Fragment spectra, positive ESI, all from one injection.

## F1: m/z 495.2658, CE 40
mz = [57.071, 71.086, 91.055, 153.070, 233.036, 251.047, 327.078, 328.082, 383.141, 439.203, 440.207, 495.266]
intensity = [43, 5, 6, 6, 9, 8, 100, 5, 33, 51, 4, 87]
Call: Fragment formulas: 439.203 C26H32O4P+, 327.078 C18H16O4P+. Composition C30H40O4P+; not identified further. (p = 0.96). Elutes at 11.0 min.

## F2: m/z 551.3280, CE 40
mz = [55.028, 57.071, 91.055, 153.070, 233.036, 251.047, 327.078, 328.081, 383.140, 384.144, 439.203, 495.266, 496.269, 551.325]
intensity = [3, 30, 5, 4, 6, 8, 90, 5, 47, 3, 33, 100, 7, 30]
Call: Peaks explained: 495.266 C30H40O4P+, 383.140 C22H24O4P+, 327.078 C18H16O4P+. Composition C34H48O4P+; not identified further. (p = 0.99). Elutes at 10.9 min.

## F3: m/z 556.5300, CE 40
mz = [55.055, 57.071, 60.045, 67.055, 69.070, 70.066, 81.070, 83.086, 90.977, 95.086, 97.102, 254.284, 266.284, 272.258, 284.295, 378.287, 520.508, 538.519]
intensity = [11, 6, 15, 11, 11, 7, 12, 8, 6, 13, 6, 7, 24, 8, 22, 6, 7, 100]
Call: Fragment formulas: 538.519 C34H68NO3+, 284.295 C18H38NO+, 266.284 C18H36N+, 60.045 C2H6NO+. C34H70NO4+; most likely C34H69NO4 as [M+H]+. No structure assigned. (p = 0.96). Elutes at 10.7 min.

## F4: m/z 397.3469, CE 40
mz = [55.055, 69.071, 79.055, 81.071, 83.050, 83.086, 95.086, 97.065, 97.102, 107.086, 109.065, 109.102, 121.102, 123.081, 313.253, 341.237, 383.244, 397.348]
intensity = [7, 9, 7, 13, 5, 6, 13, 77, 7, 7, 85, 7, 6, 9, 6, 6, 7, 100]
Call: Fragment formulas: 109.065 C7H9O+, 97.065 C6H9O+, 95.086 C7H11+, 81.071 C6H9+. C28H45O+; most likely C28H44O as [M+H]+. No structure assigned. (p = 0.96). Elutes at 10.8 min.
Possible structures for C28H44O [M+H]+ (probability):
Ergosta-4,24(28)-dien-3-one, C=C(CCC(C)C1CCC2C3CCC4=CC(=O)CCC4(C)C3CCC12C)C(C)C (30%)
CCC(C=CCC1CCC2C3CCC4=CC(=O)CCC4(C)C3CCC12C)C(C)C (4%)
not listed (66%)

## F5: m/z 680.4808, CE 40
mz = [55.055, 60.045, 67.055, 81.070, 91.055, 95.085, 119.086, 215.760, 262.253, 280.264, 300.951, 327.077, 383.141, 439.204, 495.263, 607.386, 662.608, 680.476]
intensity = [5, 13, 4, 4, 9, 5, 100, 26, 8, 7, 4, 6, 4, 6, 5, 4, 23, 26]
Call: Composition C42H67NO4P+; not identified further. Another ion of the same compound would help confirm this. (p = 0.93). Elutes at 10.9 min.

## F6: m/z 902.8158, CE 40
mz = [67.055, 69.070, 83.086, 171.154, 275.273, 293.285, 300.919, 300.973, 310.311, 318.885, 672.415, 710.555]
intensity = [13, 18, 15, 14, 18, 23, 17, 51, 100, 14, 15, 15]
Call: Fragment formulas: 310.311 C20H40NO+, 293.285 C20H37O+, 69.070 C5H9+. Composition C57H108NO6+; not identified further. (p = 0.91). Elutes at 10.7 min.

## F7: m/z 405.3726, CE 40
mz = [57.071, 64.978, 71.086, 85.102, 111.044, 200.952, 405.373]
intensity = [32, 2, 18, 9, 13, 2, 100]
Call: Composition C27H49O2+; not identified further. Likely class: Phenols. (p = 0.96). Elutes at 10.8 min.

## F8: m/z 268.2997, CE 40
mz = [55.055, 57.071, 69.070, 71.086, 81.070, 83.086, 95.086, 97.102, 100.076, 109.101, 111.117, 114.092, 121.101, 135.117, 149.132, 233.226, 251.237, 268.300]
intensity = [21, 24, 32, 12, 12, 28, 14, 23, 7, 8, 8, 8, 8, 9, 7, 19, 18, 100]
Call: Assigned ions: 97.102 C7H13+, 95.086 C7H11+, 83.086 C6H11+, 69.070 C5H9+, 57.071 C4H9+, 55.055 C4H7+. Composition C18H38N+; not identified further. (p = 1.00). Elutes at 10.7 min.
Possible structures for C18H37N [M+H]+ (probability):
Oleylamine, CCCCCCCCC=CCCCCCCCCN (25%)
not listed (75%)

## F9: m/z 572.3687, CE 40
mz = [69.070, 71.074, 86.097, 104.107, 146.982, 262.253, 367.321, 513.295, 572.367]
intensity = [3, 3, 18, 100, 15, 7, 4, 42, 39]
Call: C28H56NNaO7P+; most likely C28H56NO7P as [M+Na]+. No structure assigned. Likely class: Glycerophospholipids. (p = 0.98). Elutes at 10.8 min.

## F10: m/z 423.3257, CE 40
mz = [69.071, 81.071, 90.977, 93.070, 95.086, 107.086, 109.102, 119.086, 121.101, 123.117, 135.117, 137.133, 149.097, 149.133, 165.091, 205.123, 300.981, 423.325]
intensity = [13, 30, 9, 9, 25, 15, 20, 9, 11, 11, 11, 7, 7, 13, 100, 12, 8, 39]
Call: Fragment formulas: 165.091 C10H13O2+, 95.086 C7H11+, 81.071 C6H9+. Composition C29H43O2+; not identified further. Likely class: Prenol lipids. (p = 1.00). Elutes at 10.9 min.
Possible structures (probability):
Vatiquinone, CC(C)=CCCC(C)=CCCC(C)=CCCC(C)(O)CCC1=C(C)C(=O)C(C)=C(C)C1=O as [M+H-H2O]+ (30%)
CC(C)=CCCC(C)=CC=CC(C)=CCCC1(C)CCc2c(C)c(O)c(C)c(C)c2O1 as [M+H]+ (10%)
not listed (60%)

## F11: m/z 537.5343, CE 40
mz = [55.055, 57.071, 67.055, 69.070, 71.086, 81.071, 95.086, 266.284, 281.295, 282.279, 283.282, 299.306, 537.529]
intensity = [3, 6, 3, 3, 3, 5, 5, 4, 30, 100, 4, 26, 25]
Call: Main product ions: 299.306 C18H39N2O+, 282.279 C18H36NO+, 281.295 C18H37N2+. C34H69N2O2+; most likely C34H68N2O2 as [M+H]+. No structure assigned. (p = 0.94). Elutes at 10.8 min.
Possible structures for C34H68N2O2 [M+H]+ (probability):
N-[2-(hexadecanoylamino)ethyl]hexadecanamide, CCCCCCCCCCCCCCCC(=O)NCCNC(=O)CCCCCCCCCCCCCCC (59%)
2-hexyl-N-[2-(2-hexyldecanoylamino)ethyl]decanamide, CCCCCCCCC(CCCCCC)C(=O)NCCNC(=O)C(CCCCCC)CCCCCCCC (4%)
not listed (37%)

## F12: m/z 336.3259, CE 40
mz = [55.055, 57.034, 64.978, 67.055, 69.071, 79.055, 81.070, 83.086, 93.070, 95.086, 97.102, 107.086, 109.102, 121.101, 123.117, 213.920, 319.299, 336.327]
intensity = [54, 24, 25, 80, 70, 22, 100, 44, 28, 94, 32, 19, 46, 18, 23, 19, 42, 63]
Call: Fragments: 95.086 C7H11+, 81.070 C6H9+, 67.055 C5H7+. Composition C22H42NO+; not identified further. (p = 0.99). Elutes at 10.9 min.

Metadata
Sample origin: Triticum aestivum
Instrument: Thermo Q Exactive HF-X Orbitrap
Strain: Zhengmai 7698
Material: grain
Method: positive polarity, C18
Extract: 80% methanol
Sample metadata: chromatography: Reversed phase; Thermo Hypersil GOLD C18 (100 x 2.1mm, 1.9um); cultivar: ZM7698
Title: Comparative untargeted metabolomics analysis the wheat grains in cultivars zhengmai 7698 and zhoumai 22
